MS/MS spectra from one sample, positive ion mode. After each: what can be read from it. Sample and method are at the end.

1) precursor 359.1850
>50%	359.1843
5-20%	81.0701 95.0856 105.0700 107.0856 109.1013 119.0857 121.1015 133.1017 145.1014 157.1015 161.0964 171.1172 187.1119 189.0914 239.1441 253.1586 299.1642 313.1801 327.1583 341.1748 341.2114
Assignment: Composition C21H27O5+; not identified further. Confidence 0.99. Retention time: 556 s.
Peak formulas, by exact mass: m/z 359.1843 C21H27O5+ (precursor); m/z 341.1748 C21H25O4+ loss of H2O; m/z 313.1801 C20H25O3+ loss of CH2O2; m/z 299.1642 C19H23O3+ loss of C2H4O2; m/z 253.1586 C18H21O+; m/z 239.1441 C17H19O+; m/z 189.0914 C12H13O2+; m/z 187.1119 C13H15O+; m/z 171.1172 C13H15+; m/z 161.0964 C11H13O+; m/z 157.1015 C12H13+; m/z 145.1014 C11H13+; m/z 133.1017 C10H13+; m/z 121.1015 C9H13+; m/z 119.0857 C9H11+; m/z 109.1013 C8H13+; m/z 107.0856 C8H11+; m/z 105.0700 C8H9+; m/z 95.0856 C7H11+; m/z 81.0701 C6H9+

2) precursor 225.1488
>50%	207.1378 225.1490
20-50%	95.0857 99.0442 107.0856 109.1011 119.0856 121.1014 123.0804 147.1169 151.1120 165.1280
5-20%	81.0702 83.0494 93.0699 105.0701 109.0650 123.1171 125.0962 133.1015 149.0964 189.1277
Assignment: C13H21O3+; most likely C13H20O3 as [M+H]+. No structure assigned. Confidence 0.93. Retention time: 570 s.
Peak formulas, by exact mass: m/z 225.1490 C13H21O3+ (precursor); m/z 207.1378 C13H19O2+ loss of H2O; m/z 189.1277 C13H17O+ loss of 2 H2O; m/z 165.1280 C11H17O+ loss of C2H4O2; m/z 151.1120 C10H15O+ loss of C3H6O2; m/z 149.0964 C10H13O+ loss of C3H8O2; m/z 147.1169 C11H15+ loss of C2H6O3; m/z 133.1015 C10H13+ loss of C3H8O3; m/z 125.0962 C8H13O+; m/z 123.1171 C9H15+; m/z 123.0804 C8H11O+; m/z 121.1014 C9H13+; m/z 119.0856 C9H11+; m/z 109.1011 C8H13+; m/z 109.0650 C7H9O+; m/z 107.0856 C8H11+; m/z 105.0701 C8H9+; m/z 99.0442 C5H7O2+; m/z 95.0857 C7H11+; m/z 93.0699 C7H9+; m/z 83.0494 C5H7O+; m/z 81.0702 C6H9+

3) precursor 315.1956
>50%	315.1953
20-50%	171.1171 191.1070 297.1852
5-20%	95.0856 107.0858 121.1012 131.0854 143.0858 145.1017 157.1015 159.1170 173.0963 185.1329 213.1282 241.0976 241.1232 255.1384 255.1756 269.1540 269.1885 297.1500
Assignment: Composition C20H27O3+; not identified further. Confidence 0.99. Retention time: 559 s.
Peak formulas, by exact mass: m/z 315.1953 C20H27O3+ (precursor); m/z 297.1852 C20H25O2+ loss of H2O; m/z 269.1540 C18H21O2+ loss of C2H6O; m/z 255.1756 C18H23O+ loss of C2H4O2; m/z 255.1384 C17H19O2+ loss of C3H8O; m/z 241.1232 C16H17O2+ loss of C4H10O; m/z 213.1282 C15H17O+; m/z 191.1070 C12H15O2+; m/z 185.1329 C14H17+; m/z 173.0963 C12H13O+; m/z 171.1171 C13H15+; m/z 159.1170 C12H15+; m/z 157.1015 C12H13+; m/z 145.1017 C11H13+; m/z 143.0858 C11H11+; m/z 131.0854 C10H11+; m/z 121.1012 C9H13+; m/z 107.0858 C8H11+; m/z 95.0856 C7H11+

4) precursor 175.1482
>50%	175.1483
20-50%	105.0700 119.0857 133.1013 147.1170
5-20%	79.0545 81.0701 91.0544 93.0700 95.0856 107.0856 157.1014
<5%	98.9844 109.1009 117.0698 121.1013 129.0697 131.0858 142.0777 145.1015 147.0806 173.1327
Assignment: Composition C13H19+; not identified further. Confidence 1.00. Retention time: 562 s.
Possible structures for C13H20O [M+H-H2O]+ (probability): 2,5,5-trimethyl-1,3,6,7-tetrahydronaphthalen-2-ol, CC1(O)CC=C2C(=CCCC2(C)C)C1 (0.12); CC1=CC2=CC(O)CC(C)(C)C2CC1 (in silico) (0.03); not listed (0.85)
Peak formulas, by exact mass: m/z 175.1483 C13H19+ (precursor); m/z 147.1170 C11H15+ loss of C2H4; m/z 133.1013 C10H13+ loss of C3H6; m/z 131.0858 C10H11+ loss of C3H8; m/z 121.1013 C9H13+ loss of C4H6; m/z 119.0857 C9H11+ loss of C4H8; m/z 109.1009 C8H13+ loss of C5H6; m/z 107.0856 C8H11+ loss of C5H8; m/z 105.0700 C8H9+ loss of C5H10; m/z 95.0856 C7H11+ loss of C6H8; m/z 93.0700 C7H9+ loss of C6H10; m/z 91.0544 C7H7+ loss of C6H12; m/z 81.0701 C6H9+ loss of C7H10; m/z 79.0545 C6H7+ loss of C7H12

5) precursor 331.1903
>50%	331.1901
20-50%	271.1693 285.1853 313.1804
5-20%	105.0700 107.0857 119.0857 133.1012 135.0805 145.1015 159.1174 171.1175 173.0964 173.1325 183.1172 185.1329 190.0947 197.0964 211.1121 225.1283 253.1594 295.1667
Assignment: Composition C20H27O4+; not identified further. Confidence 0.98. Retention time: 554 s.
Peak formulas, by exact mass: m/z 331.1901 C20H27O4+ (precursor); m/z 313.1804 C20H25O3+ loss of H2O; m/z 285.1853 C19H25O2+ loss of CH2O2; m/z 271.1693 C18H23O2+ loss of C2H4O2; m/z 253.1594 C18H21O+ loss of C2H6O3; m/z 225.1283 C16H17O+; m/z 211.1121 C15H15O+; m/z 197.0964 C14H13O+; m/z 185.1329 C14H17+; m/z 183.1172 C14H15+; m/z 173.1325 C13H17+; m/z 173.0964 C12H13O+; m/z 171.1175 C13H15+; m/z 159.1174 C12H15+; m/z 145.1015 C11H13+; m/z 135.0805 C9H11O+; m/z 133.1012 C10H13+; m/z 119.0857 C9H11+; m/z 107.0857 C8H11+; m/z 105.0700 C8H9+

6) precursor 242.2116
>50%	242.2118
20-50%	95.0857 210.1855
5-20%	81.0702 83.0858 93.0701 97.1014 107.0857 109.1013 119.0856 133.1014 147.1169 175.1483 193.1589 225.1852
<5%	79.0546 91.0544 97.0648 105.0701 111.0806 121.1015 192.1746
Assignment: Composition C14H28NO2+; not identified further. Confidence 1.00. Retention time: 563 s.
Peak formulas, by exact mass: m/z 242.2118 C14H28NO2+ (precursor); m/z 225.1852 C14H25O2+ loss of NH3; m/z 210.1855 C13H24NO+ loss of CH4O; m/z 193.1589 C13H21O+ loss of CH7NO; m/z 192.1746 C13H22N+ loss of CH6O2; m/z 175.1483 C13H19+ loss of CH9NO2; m/z 147.1169 C11H15+ loss of C3H13NO2; m/z 133.1014 C10H13+; m/z 121.1015 C9H13+; m/z 119.0856 C9H11+; m/z 111.0806 C7H11O+; m/z 109.1013 C8H13+; m/z 107.0857 C8H11+; m/z 105.0701 C8H9+; m/z 97.1014 C7H13+; m/z 97.0648 C6H9O+; m/z 95.0857 C7H11+; m/z 93.0701 C7H9+; m/z 91.0544 C7H7+; m/z 83.0858 C6H11+; m/z 81.0702 C6H9+; m/z 79.0546 C6H7+

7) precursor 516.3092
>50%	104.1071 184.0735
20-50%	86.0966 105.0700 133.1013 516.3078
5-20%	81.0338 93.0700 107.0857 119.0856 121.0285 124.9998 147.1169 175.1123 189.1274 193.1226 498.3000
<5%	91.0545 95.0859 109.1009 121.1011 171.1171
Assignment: [M+H]+ of LPC 18:4, C26H46NO7P (rule-based lipid annotation). Retention time: 574 s.
Peak formulas, by exact mass: m/z 516.3078 C26H47NO7P+ (precursor); m/z 193.1226 C12H17O2+; m/z 189.1274 C13H17O+; m/z 184.0735 C5H15NO4P+; m/z 175.1123 C12H15O+; m/z 147.1169 C11H15+; m/z 133.1013 C10H13+; m/z 124.9998 C2H6O4P+; m/z 121.0285 C7H5O2+; m/z 119.0856 C9H11+; m/z 107.0857 C8H11+; m/z 105.0700 C8H9+; m/z 104.1071 C5H14NO+; m/z 93.0700 C7H9+; m/z 86.0966 C5H12N+; m/z 81.0338 C5H5O+

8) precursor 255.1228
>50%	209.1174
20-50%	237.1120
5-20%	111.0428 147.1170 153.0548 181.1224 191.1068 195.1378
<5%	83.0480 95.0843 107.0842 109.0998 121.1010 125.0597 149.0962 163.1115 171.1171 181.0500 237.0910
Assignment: C13H19O5+; most likely C13H18O5 as [M+H]+. No structure assigned. Confidence 0.94. Retention time: 555 s.
Possible structures for C13H18O5 [M+H]+ (probability): CC(=O)C(CC(=O)O)C1=C(O)CC(C)(C)CC1=O (0.26); CC1(C)CC(=O)C(=C(O)CCCC(=O)O)C(=O)C1 (0.22); CC1(C)CC2(C)CC(=O)C1C(C(=O)O)C2C(=O)O (0.09); not listed (0.43)
Peak formulas, by exact mass: m/z 237.1120 C13H17O4+ loss of H2O; m/z 209.1174 C12H17O3+ loss of CH2O2; m/z 191.1068 C12H15O2+ loss of CH2O2 + H2O; m/z 181.1224 C11H17O2+ loss of C2H2O3; m/z 153.0548 C8H9O3+; m/z 147.1170 C11H15+

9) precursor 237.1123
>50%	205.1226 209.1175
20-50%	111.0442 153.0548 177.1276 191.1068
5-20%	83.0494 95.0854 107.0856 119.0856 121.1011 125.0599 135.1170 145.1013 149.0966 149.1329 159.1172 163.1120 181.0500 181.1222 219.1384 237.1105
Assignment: Composition C13H17O4+; not identified further. Confidence 0.99. Retention time: 555 s.
Peak formulas, by exact mass: m/z 237.1105 C13H17O4+ (precursor); m/z 209.1175 C12H17O3+ loss of CO; m/z 191.1068 C12H15O2+ loss of CH2O2; m/z 181.1222 C11H17O2+ loss of C2O2; m/z 181.0500 C9H9O4+ loss of C4H8; m/z 163.1120 C11H15O+ loss of C2H2O3; m/z 159.1172 C12H15+ loss of CH2O4; m/z 153.0548 C8H9O3+ loss of C5H8O; m/z 149.1329 C11H17+ loss of C2O4; m/z 149.0966 C10H13O+ loss of C3H4O3; m/z 145.1013 C11H13+ loss of C2H4O4; m/z 135.1170 C10H15+; m/z 125.0599 C7H9O2+; m/z 121.1011 C9H13+; m/z 119.0856 C9H11+; m/z 111.0442 C6H7O2+; m/z 107.0856 C8H11+; m/z 95.0854 C7H11+; m/z 83.0494 C5H7O+

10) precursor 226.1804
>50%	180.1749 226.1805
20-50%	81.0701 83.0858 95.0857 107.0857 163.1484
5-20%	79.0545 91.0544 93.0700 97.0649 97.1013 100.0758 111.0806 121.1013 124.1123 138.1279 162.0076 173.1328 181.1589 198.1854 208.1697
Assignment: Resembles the [M+H-H2O]+ spectrum of Brassylic acid (O=C(O)CCCCCCCCCCCC(=O)O, m/z 227.1642); the precursor differs by +HN -O. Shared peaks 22, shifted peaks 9. That gives C13H24NO2+. Likely change: O replaced by NH (such as acid to amide). The scaffold is a hypothesis. Retention time: 552 s.
Peak formulas, by exact mass: m/z 226.1805 C13H24NO2+ (precursor); m/z 208.1697 C13H22NO+ loss of H2O; m/z 181.1589 C12H21O+ loss of CH3NO; m/z 180.1749 C12H22N+ loss of CH2O2; m/z 173.1328 C13H17+ loss of 2 H2O + NH3; m/z 163.1484 C12H19+ loss of CH5NO2; m/z 138.1279 C9H16N+ loss of C4H8O2; m/z 124.1123 C8H14N+; m/z 121.1013 C9H13+; m/z 111.0806 C7H11O+; m/z 107.0857 C8H11+; m/z 100.0758 C5H10NO+; m/z 97.1013 C7H13+; m/z 97.0649 C6H9O+; m/z 95.0857 C7H11+; m/z 93.0700 C7H9+; m/z 91.0544 C7H7+; m/z 83.0858 C6H11+; m/z 81.0701 C6H9+; m/z 79.0545 C6H7+

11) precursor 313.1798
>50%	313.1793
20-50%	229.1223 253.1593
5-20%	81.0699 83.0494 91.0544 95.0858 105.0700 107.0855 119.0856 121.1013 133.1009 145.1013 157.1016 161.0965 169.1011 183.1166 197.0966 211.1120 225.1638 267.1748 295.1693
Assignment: Composition C20H25O3+; not identified further. Confidence 1.00. Retention time: 570 s.
Peak formulas, by exact mass: m/z 313.1793 C20H25O3+ (precursor); m/z 295.1693 C20H23O2+ loss of H2O; m/z 267.1748 C19H23O+ loss of CH2O2; m/z 253.1593 C18H21O+ loss of C2H4O2; m/z 229.1223 C15H17O2+ loss of C5H8O; m/z 225.1638 C17H21+ loss of C3H4O3; m/z 211.1120 C15H15O+; m/z 197.0966 C14H13O+; m/z 183.1166 C14H15+; m/z 169.1011 C13H13+; m/z 161.0965 C11H13O+; m/z 157.1016 C12H13+; m/z 145.1013 C11H13+; m/z 133.1009 C10H13+; m/z 121.1013 C9H13+; m/z 119.0856 C9H11+; m/z 107.0855 C8H11+; m/z 105.0700 C8H9+; m/z 95.0858 C7H11+; m/z 91.0544 C7H7+; m/z 83.0494 C5H7O+; m/z 81.0699 C6H9+

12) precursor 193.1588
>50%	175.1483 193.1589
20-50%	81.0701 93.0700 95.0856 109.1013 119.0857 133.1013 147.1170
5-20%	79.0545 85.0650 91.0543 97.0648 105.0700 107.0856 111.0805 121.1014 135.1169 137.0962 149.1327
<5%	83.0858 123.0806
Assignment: Level 3: related to the [M+H-2H2O]+ ion of 12-Hydroxy lauric acid, O=C(O)CCCCCCCCCCCO, with +C (+12.0000 Da). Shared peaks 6, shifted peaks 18. That gives C13H21O+. The scaffold is a hypothesis. Retention time: 562 s.
Peak formulas, by exact mass: m/z 193.1589 C13H21O+ (precursor); m/z 175.1483 C13H19+ loss of H2O; m/z 149.1327 C11H17+ loss of C2H4O; m/z 147.1170 C11H15+ loss of C2H6O; m/z 137.0962 C9H13O+ loss of C4H8; m/z 135.1169 C10H15+ loss of C3H6O; m/z 133.1013 C10H13+ loss of C3H8O; m/z 123.0806 C8H11O+ loss of C5H10; m/z 121.1014 C9H13+ loss of C4H8O; m/z 119.0857 C9H11+ loss of C4H10O; m/z 111.0805 C7H11O+ loss of C6H10; m/z 109.1013 C8H13+ loss of C5H8O; m/z 107.0856 C8H11+ loss of C5H10O; m/z 105.0700 C8H9+ loss of C5H12O; m/z 97.0648 C6H9O+ loss of C7H12; m/z 95.0856 C7H11+ loss of C6H10O; m/z 93.0700 C7H9+; m/z 91.0543 C7H7+; m/z 85.0650 C5H9O+; m/z 83.0858 C6H11+; m/z 81.0701 C6H9+; m/z 79.0545 C6H7+

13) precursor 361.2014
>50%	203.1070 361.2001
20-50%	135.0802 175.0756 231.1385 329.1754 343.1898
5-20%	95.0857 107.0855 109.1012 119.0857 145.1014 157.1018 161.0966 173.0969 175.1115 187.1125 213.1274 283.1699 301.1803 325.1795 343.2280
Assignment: Composition C21H29O5+; not identified further. Confidence 1.00. Retention time: 573 s.
Peak formulas, by exact mass: m/z 361.2001 C21H29O5+ (precursor); m/z 343.1898 C21H27O4+ loss of H2O; m/z 329.1754 C20H25O4+ loss of CH4O; m/z 325.1795 C21H25O3+ loss of 2 H2O; m/z 301.1803 C19H25O3+ loss of C2H4O2; m/z 283.1699 C19H23O2+ loss of C2H6O3; m/z 231.1385 C15H19O2+; m/z 213.1274 C15H17O+; m/z 203.1070 C13H15O2+; m/z 187.1125 C13H15O+; m/z 175.1115 C12H15O+; m/z 175.0756 C11H11O2+; m/z 173.0969 C12H13O+; m/z 161.0966 C11H13O+; m/z 157.1018 C12H13+; m/z 145.1014 C11H13+; m/z 135.0802 C9H11O+; m/z 119.0857 C9H11+; m/z 109.1012 C8H13+; m/z 107.0855 C8H11+; m/z 95.0857 C7H11+

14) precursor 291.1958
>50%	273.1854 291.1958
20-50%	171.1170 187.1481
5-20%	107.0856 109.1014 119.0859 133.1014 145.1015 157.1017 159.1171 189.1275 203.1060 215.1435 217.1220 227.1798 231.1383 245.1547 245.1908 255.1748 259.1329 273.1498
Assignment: C18H27O3+; most likely C18H26O3 as [M+H]+. No structure assigned. Confidence 0.91. Retention time: 575 s.
Peak formulas, by exact mass: m/z 291.1958 C18H27O3+ (precursor); m/z 273.1854 C18H25O2+ loss of H2O; m/z 255.1748 C18H23O+ loss of 2 H2O; m/z 245.1908 C17H25O+ loss of CH2O2; m/z 245.1547 C16H21O2+ loss of C2H6O; m/z 231.1383 C15H19O2+ loss of C3H8O; m/z 227.1798 C17H23+ loss of CH2O2 + H2O; m/z 217.1220 C14H17O2+ loss of C4H10O; m/z 215.1435 C15H19O+ loss of C3H8O2; m/z 203.1060 C13H15O2+ loss of C5H12O; m/z 189.1275 C13H17O+; m/z 187.1481 C14H19+; m/z 171.1170 C13H15+; m/z 159.1171 C12H15+; m/z 157.1017 C12H13+; m/z 145.1015 C11H13+; m/z 133.1014 C10H13+; m/z 119.0859 C9H11+; m/z 109.1014 C8H13+; m/z 107.0856 C8H11+

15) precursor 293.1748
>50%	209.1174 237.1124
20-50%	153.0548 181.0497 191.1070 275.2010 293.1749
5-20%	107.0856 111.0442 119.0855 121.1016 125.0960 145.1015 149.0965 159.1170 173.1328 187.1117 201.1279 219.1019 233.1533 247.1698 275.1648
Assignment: Composition C17H25O4+; not identified further. Confidence 1.00. Retention time: 555 s.
Peak formulas, by exact mass: m/z 293.1749 C17H25O4+ (precursor); m/z 275.1648 C17H23O3+ loss of H2O; m/z 247.1698 C16H23O2+ loss of CH2O2; m/z 237.1124 C13H17O4+ loss of C4H8; m/z 233.1533 C15H21O2+ loss of C2H4O2; m/z 219.1019 C13H15O3+ loss of C4H10O; m/z 209.1174 C12H17O3+ loss of C5H8O; m/z 201.1279 C14H17O+ loss of C3H8O3; m/z 191.1070 C12H15O2+; m/z 187.1117 C13H15O+; m/z 181.0497 C9H9O4+; m/z 173.1328 C13H17+; m/z 159.1170 C12H15+; m/z 153.0548 C8H9O3+; m/z 149.0965 C10H13O+; m/z 145.1015 C11H13+; m/z 125.0960 C8H13O+; m/z 121.1016 C9H13+; m/z 119.0855 C9H11+; m/z 111.0442 C6H7O2+; m/z 107.0856 C8H11+

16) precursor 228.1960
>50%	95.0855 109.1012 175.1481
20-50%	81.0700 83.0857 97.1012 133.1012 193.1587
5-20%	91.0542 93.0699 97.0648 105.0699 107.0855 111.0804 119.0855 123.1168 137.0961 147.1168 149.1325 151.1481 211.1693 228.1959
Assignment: Composition C13H26NO2+; not identified further. Class: Fatty Acyls. Confidence 1.00. Retention time: 561 s.
Peak formulas, by exact mass: m/z 228.1959 C13H26NO2+ (precursor); m/z 211.1693 C13H23O2+ loss of NH3; m/z 193.1587 C13H21O+ loss of H2O + NH3; m/z 175.1481 C13H19+ loss of 2 H2O + NH3; m/z 151.1481 C11H19+ loss of C2H7NO2; m/z 149.1325 C11H17+ loss of C2H9NO2; m/z 147.1168 C11H15+ loss of C2H11NO2; m/z 133.1012 C10H13+ loss of C3H13NO2; m/z 123.1168 C9H15+; m/z 119.0855 C9H11+; m/z 111.0804 C7H11O+; m/z 109.1012 C8H13+; m/z 107.0855 C8H11+; m/z 105.0699 C8H9+; m/z 97.1012 C7H13+; m/z 97.0648 C6H9O+; m/z 95.0855 C7H11+; m/z 93.0699 C7H9+; m/z 91.0542 C7H7+; m/z 83.0857 C6H11+; m/z 81.0700 C6H9+

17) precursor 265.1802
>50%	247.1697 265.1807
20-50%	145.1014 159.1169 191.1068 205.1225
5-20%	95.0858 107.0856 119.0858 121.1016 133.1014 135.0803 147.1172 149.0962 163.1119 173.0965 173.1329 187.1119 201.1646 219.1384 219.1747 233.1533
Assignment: C16H25O3+; most likely C16H24O3 as [M+H]+. No structure assigned. Confidence 0.85. Retention time: 574 s.
Peak formulas, by exact mass: m/z 265.1807 C16H25O3+ (precursor); m/z 247.1697 C16H23O2+ loss of H2O; m/z 233.1533 C15H21O2+ loss of CH4O; m/z 219.1747 C15H23O+ loss of CH2O2; m/z 219.1384 C14H19O2+ loss of C2H6O; m/z 205.1225 C13H17O2+ loss of C3H8O; m/z 201.1646 C15H21+ loss of CH2O2 + H2O; m/z 191.1068 C12H15O2+ loss of C4H10O; m/z 187.1119 C13H15O+ loss of C3H10O2; m/z 173.1329 C13H17+ loss of C3H8O3; m/z 163.1119 C11H15O+; m/z 159.1169 C12H15+; m/z 149.0962 C10H13O+; m/z 147.1172 C11H15+; m/z 145.1014 C11H13+; m/z 135.0803 C9H11O+; m/z 133.1014 C10H13+; m/z 121.1016 C9H13+; m/z 119.0858 C9H11+; m/z 107.0856 C8H11+; m/z 95.0858 C7H11+

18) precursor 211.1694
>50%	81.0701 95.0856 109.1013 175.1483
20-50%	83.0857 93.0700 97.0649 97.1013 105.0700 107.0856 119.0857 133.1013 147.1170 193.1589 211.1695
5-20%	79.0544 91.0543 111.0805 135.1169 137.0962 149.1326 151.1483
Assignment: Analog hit: 3-hydroxylauric acid | CCCCCCCCCC(O)CC(=O)O | [M+H-H2O]+ | delta +12.0000 | +C. 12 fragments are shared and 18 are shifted. Ion formula C13H23O2+. The link is tentative. Retention time: 562 s.
Peak formulas, by exact mass: m/z 211.1695 C13H23O2+ (precursor); m/z 193.1589 C13H21O+ loss of H2O; m/z 175.1483 C13H19+ loss of 2 H2O; m/z 151.1483 C11H19+ loss of C2H4O2; m/z 149.1326 C11H17+ loss of C2H6O2; m/z 147.1170 C11H15+ loss of C2H8O2; m/z 137.0962 C9H13O+ loss of C4H10O; m/z 135.1169 C10H15+ loss of C3H8O2; m/z 133.1013 C10H13+ loss of C3H10O2; m/z 111.0805 C7H11O+; m/z 109.1013 C8H13+; m/z 107.0856 C8H11+; m/z 105.0700 C8H9+; m/z 97.1013 C7H13+; m/z 97.0649 C6H9O+; m/z 95.0856 C7H11+; m/z 93.0700 C7H9+; m/z 91.0543 C7H7+; m/z 83.0857 C6H11+; m/z 81.0701 C6H9+; m/z 79.0544 C6H7+

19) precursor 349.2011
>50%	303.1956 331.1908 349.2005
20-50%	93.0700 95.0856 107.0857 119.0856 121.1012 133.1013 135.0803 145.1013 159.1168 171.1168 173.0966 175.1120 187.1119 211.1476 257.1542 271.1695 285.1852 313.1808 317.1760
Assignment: C20H29O5+; most likely C20H28O5 as [M+H]+. No structure assigned. Confidence 0.81. Retention time: 558 s.
Peak formulas, by exact mass: m/z 349.2005 C20H29O5+ (precursor); m/z 331.1908 C20H27O4+ loss of H2O; m/z 317.1760 C19H25O4+ loss of CH4O; m/z 313.1808 C20H25O3+ loss of 2 H2O; m/z 303.1956 C19H27O3+ loss of CH2O2; m/z 285.1852 C19H25O2+ loss of CH2O2 + H2O; m/z 271.1695 C18H23O2+ loss of C2H6O3; m/z 257.1542 C17H21O2+ loss of C3H8O3; m/z 211.1476 C16H19+; m/z 187.1119 C13H15O+; m/z 175.1120 C12H15O+; m/z 173.0966 C12H13O+; m/z 171.1168 C13H15+; m/z 159.1168 C12H15+; m/z 145.1013 C11H13+; m/z 135.0803 C9H11O+; m/z 133.1013 C10H13+; m/z 121.1012 C9H13+; m/z 119.0856 C9H11+; m/z 107.0857 C8H11+; m/z 95.0856 C7H11+; m/z 93.0700 C7H9+

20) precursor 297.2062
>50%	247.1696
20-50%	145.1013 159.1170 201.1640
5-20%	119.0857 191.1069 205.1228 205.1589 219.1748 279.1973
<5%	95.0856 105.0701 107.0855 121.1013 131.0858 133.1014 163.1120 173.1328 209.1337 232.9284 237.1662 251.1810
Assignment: Composition C17H29O4+; not identified further. Confidence 1.00. Retention time: 551 s.
Peak formulas, by exact mass: m/z 247.1696 C16H23O2+ loss of CH6O2; m/z 219.1748 C15H23O+ loss of C2H6O3; m/z 205.1589 C14H21O+ loss of C3H8O3; m/z 201.1640 C15H21+ loss of C2H8O4; m/z 163.1120 C11H15O+; m/z 159.1170 C12H15+; m/z 145.1013 C11H13+; m/z 133.1014 C10H13+; m/z 131.0858 C10H11+; m/z 119.0857 C9H11+

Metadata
Source given for the study: environmental samples
MS platform: Q Exactive
Method: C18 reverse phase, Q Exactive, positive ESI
Extract: solid phase extraction (PPL), methanol
Material: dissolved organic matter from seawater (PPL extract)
Study: Lab ETNP 2017 and 2018
MassIVE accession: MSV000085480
